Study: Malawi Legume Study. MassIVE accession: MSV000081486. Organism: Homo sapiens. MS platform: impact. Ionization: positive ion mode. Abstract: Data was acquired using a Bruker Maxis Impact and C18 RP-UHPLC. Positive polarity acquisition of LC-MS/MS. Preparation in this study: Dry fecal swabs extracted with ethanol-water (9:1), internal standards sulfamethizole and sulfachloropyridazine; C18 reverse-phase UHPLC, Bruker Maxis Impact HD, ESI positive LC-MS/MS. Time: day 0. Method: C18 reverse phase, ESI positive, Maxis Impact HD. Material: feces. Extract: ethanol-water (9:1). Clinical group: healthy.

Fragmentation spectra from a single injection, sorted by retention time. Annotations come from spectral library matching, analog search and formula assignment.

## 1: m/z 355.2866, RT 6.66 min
81.071	2356 [C6H9+]
83.085	1114 [C6H11+]
95.086	1924 [C7H11+]
97.101	851 [C7H13+]
109.099	1221
121.103	1341
123.117	2370 [C9H15+]
133.101	2164 [C10H13+]
135.120	908
137.135	1738
149.136	2370
151.149	944 [C11H19+]
155.142	859 [C10H19O+]
161.136	1193
163.151	1561
165.162	944
245.229	6655
246.231	1675
263.238	9999 [C18H31O+]
264.242	2051
337.277	5585
355.285	7480 [precursor]
Annotation?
Lipid MG 18:2 (C21H38O4, [M+H]+), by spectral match. (monoacylglycerol)

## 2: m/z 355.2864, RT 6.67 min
81.070	2795 [C6H9+]
82.074	759
83.086	1243 [C6H11+]
91.054	767 [C7H7+]
95.085	1305 [C7H11+]
109.102	2073 [C8H13+]
121.103	890
123.118	1666 [C9H15+]
133.103	785
135.119	803
137.134	979 [C10H17+]
149.137	917
151.150	1120
175.149	829 [C13H19+]
179.182	890
245.229	5034
246.235	1014
263.238	9999 [C18H31O+]
264.240	1816
337.276	4938 [C21H37O3+]
338.278	776
355.282	7353 [precursor]
Which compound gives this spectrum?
Likely formula C21H38O4 ([M+H]+, ion C21H39O4+). Likely class: Fatty Acyls.

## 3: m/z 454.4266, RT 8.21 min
81.068	411
122.104	467
138.130	1388
166.124	906
180.025	354
184.133	3230 [C10H18NO2+]
184.891	368
219.975	524
235.081	453
270.325	1274
271.209	382
271.323	991
284.814	581
320.862	552
338.327	411
408.421	708 [C27H54NO+]
409.871	538
413.267	1091
436.415	9999 [C28H54NO2+]
437.417	2563
438.426	1147
454.424	6869 [precursor]
What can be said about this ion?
The ion is C28H56NO3+.

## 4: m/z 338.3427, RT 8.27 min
83.085	716 [C6H11+]
97.065	237 [C6H9O+]
97.102	615 [C7H13+]
100.079	245
109.101	239 [C8H13+]
111.115	171
114.092	294 [C6H12NO+]
123.117	418 [C9H15+]
128.108	220 [C7H14NO+]
135.118	321
139.112	262 [C9H15O+]
163.149	190 [C12H19+]
170.159	241
184.170	203 [C11H22NO+]
198.186	180 [C12H24NO+]
212.204	326
240.229	188
303.305	708 [C22H39+]
304.306	285
321.316	1737 [C22H41O+]
322.317	486
338.342	9999 [precursor]
What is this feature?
Likely formula C22H43NO ([M+H]+, ion C22H44NO+). Likely class: Fatty Acyls.

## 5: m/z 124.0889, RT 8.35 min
83.060	296 [C4H7N2+]
84.045	97
107.061	208 [C6H7N2+]
124.088	9999 [precursor]
Identity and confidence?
The ion is C6H10N3+.

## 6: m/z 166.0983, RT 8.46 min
82.016	355
82.063	473
83.061	490 [C4H7N2+]
84.045	388 [C4H6NO+]
107.061	1115 [C6H7N2+]
124.087	4865 [C6H10N3+]
125.070	490 [C6H9N2O+]
125.092	439
138.098	304
148.091	676
149.073	304
166.098	9999 [precursor]
Best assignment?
Likely formula C8H11N3O ([M+H]+, ion C8H12N3O+).
Chance of each structure for C8H11N3O [M+H]+: N-(2,4-diaminophenyl)acetamide, CC(=O)Nc1ccc(N)cc1N, p=6%; CC(=O)Nc1ccc(C)c(N)n1 (in silico), p=5%; CC(=O)Nc1nc(N)ccc1C (in silico), p=4%; CC(=O)Nc1cc(C)cc(N)n1 (in silico), p=4%; something else, p=81%

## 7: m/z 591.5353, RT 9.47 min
97.066	253
109.106	243
111.080	277
121.101	396
135.116	272
149.132	292
153.127	302
163.150	322
209.194	297
247.190	327
247.240	1124 [C18H31+]
265.252	2605 [C18H33O+]
266.251	253
311.295	9999 [C20H39O2+]
312.297	1842
313.296	317
588.387	530
588.503	1891
588.875	282
589.388	386
589.436	371
589.516	4282
Annotation?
The ion is C38H71O4+. Likely class: Fatty Acyls.

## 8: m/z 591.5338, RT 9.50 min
83.086	336
85.102	213
125.097	255
149.133	353
163.147	225
177.166	229
247.242	1058 [C18H31+]
248.246	379
265.253	1850 [C18H33O+]
266.258	584
311.295	9999 [C20H39O2+]
312.298	2245
588.507	985
589.515	932
Best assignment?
The ion is C38H71O4+.

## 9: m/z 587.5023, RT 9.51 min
83.086	689 [C6H11+]
121.100	1290
135.118	704 [C10H15+]
149.134	777
151.120	630
153.128	1056 [C10H17O+]
162.098	454
163.147	968
165.151	499
177.163	543
195.177	469
207.178	440
245.230	454
247.242	2522 [C18H31+]
263.239	835
265.251	821
283.276	469
311.295	5527 [C20H39O2+]
584.060	1349
584.400	528
584.598	513
587.500	9999 [precursor]
What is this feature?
The ion is C36H68NaO4+. Another ion of the same compound would help confirm this.

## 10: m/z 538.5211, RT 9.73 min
107.083	240
165.170	247
191.011	315
214.118	300
233.085	217
235.118	232
252.270	884 [C17H34N+]
253.273	217
256.261	232
264.268	9999 [C18H34N+]
265.274	1858
282.279	1947 [C18H36NO+]
283.279	449
284.278	345
300.287	337
341.144	217
351.178	232
502.490	412
503.508	509
520.508	5346 [C34H66NO2+]
521.513	1798
522.518	547
Which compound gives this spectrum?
[M+H]+ of Cer 18:1;O2/16:0, C34H67NO3 (rule-based lipid annotation).

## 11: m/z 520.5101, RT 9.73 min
126.026	759
133.105	823
158.965	823
189.005	759
216.927	2152
218.910	728
228.139	886
250.163	728
252.270	1171 [C17H34N+]
252.874	1424
264.268	9999 [C18H34N+]
265.275	2468
270.312	759
282.287	1772
312.283	728
350.974	981
488.833	1044
517.364	2088
517.421	759
518.328	1961
518.378	823
520.510	5380 [precursor]
Identity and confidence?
The ion is C34H66NO2+. Likely class: Sphingolipids.

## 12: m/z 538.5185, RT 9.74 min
252.268	819 [C17H34N+]
253.274	208
264.269	9999 [C18H34N+]
265.275	1918
282.278	1105 [C18H36NO+]
283.282	422
502.496	562 [C34H64NO+]
520.511	4465 [C34H66NO2+]
521.507	1898
522.516	394
What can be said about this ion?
Fragments are those of a ceramide. Mass fits Cer 18:1;O2/16:0, C34H67NO3, as [M+H]+.

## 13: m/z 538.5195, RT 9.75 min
252.270	1196 [C17H34N+]
253.272	203
264.269	9999 [C18H34N+]
265.274	2281
282.279	1319 [C18H36NO+]
283.283	444
490.505	248
502.498	749 [C34H64NO+]
520.510	8232 [C34H66NO2+]
521.513	3120
522.511	788
Best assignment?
Head-group and chain ions give ceramide: Cer 18:1;O2/16:0, C34H67NO3, [M+H]+.

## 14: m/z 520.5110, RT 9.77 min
111.118	719 [C8H15+]
158.974	629
216.924	1416
226.953	922
256.262	562 [C16H34NO+]
257.278	562
264.193	629
264.268	9999 [C18H34N+]
265.273	1640
266.249	629 [C17H32NO+]
282.282	854
283.278	764
298.347	652 [C20H44N+]
382.059	562
482.299	922
502.500	1011 [C34H64NO+]
503.499	719
517.297	719
517.343	809
518.368	787
518.479	584
520.509	7821 [precursor]
What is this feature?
The ion is C34H66NO2+. Likely class: Sphingolipids.
